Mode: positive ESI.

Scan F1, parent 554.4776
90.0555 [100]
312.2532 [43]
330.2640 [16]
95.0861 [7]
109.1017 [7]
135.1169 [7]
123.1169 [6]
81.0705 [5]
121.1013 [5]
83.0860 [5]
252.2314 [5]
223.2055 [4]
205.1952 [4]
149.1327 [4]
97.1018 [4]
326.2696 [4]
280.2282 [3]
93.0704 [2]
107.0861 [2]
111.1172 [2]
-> The ion is C33H64NO5+. Class: Carboxylic acids and derivatives. Elutes at 748 s.

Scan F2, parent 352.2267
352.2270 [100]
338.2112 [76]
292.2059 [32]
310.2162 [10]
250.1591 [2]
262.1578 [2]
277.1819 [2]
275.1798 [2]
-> Likely formula C23H29NO2 ([M+H]+, ion C23H30NO2+). Elutes at 680 s.

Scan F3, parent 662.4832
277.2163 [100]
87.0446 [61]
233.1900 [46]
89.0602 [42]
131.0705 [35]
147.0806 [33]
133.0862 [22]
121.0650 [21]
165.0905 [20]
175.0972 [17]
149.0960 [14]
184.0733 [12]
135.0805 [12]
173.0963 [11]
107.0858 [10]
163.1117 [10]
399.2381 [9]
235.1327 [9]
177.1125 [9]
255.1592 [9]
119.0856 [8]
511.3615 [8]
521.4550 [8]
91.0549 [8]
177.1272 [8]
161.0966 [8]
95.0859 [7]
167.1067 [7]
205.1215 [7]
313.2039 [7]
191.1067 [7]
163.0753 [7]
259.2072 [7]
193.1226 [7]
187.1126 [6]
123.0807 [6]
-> Likely formula C35H64O10 ([M+NH4]+, ion C35H68NO10+). Elutes at 647 s.

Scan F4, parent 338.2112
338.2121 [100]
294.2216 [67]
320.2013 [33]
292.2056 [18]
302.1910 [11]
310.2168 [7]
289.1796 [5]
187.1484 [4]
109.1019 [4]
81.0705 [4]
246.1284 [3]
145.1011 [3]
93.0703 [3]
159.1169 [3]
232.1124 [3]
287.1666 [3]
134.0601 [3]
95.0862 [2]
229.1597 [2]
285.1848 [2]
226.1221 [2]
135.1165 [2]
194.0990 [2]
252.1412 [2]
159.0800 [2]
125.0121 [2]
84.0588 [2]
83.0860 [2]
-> The ion is C22H28NO2+. Elutes at 643 s.

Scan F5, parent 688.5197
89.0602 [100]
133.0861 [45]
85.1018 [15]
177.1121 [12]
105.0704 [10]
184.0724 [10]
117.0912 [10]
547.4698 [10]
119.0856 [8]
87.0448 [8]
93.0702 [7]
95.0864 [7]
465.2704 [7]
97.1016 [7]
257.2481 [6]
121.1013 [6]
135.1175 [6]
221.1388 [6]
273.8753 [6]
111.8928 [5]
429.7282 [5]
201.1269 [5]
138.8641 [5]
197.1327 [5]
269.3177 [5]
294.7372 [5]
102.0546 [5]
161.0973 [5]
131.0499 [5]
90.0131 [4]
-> Likely formula C34H70O12 ([M+NH4]+, ion C34H74NO12+). Class: Organooxygen compounds. Elutes at 647 s.
Ranked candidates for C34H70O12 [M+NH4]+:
- 0.50 CCCCCCCCCCCCOCCOCCOCCOCCOCCOCCOCCOCCOCCOCCOCCO
- 0.50 none of these

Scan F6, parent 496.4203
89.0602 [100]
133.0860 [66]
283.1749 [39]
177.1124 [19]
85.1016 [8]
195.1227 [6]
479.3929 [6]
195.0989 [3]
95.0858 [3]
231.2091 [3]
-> Likely formula C26H54O7 ([M+NH4]+, ion C26H58NO7+). Class: Organooxygen compounds. Elutes at 675 s.
Ranked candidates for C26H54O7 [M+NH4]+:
- 0.30 3,6,9,12,15,18-Hexaoxadotriacontan-1-ol, CCCCCCCCCCCCCCOCCOCCOCCOCCOCCOCCO
- 0.07 CCCCCCCCCCCCC(C)OCCOCCOCCOCCOCCOCCO (in silico)
- 0.63 none of these

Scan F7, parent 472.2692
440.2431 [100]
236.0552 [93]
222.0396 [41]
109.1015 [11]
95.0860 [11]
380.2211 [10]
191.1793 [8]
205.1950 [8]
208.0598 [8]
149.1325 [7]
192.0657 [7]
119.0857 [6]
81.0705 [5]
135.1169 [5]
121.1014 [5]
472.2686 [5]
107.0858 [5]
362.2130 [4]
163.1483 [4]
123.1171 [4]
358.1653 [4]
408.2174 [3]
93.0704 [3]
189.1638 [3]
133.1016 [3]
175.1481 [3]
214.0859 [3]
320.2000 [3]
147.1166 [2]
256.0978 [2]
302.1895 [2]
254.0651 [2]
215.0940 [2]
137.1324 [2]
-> The ion is C27H38NO6+. Elutes at 661 s.

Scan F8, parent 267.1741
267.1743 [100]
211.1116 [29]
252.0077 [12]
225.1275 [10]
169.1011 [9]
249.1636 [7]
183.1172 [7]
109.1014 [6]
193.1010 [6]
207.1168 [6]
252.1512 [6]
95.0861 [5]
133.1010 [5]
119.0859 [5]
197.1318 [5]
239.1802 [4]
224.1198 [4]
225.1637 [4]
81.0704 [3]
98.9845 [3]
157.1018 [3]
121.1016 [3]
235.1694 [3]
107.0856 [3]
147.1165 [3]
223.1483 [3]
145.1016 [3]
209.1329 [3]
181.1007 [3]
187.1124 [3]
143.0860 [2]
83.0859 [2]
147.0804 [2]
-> The ion is C19H23O+. Elutes at 643 s.

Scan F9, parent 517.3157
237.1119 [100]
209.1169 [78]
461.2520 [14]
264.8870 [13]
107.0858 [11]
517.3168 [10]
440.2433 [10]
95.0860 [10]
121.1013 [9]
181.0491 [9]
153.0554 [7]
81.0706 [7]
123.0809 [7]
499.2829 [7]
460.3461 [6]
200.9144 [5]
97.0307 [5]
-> The ion is C30H45O7+. Elutes at 662 s.

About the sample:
Source given for the study: environmental samples
MS platform: Q Exactive
Study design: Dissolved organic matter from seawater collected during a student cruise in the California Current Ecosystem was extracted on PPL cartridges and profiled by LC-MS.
Extract: solid-phase extraction, PPL cartridge
Setting: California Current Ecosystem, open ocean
Material: seawater dissolved organic matter
Study: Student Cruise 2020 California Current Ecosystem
Keywords: DOM, Ocean, CCE
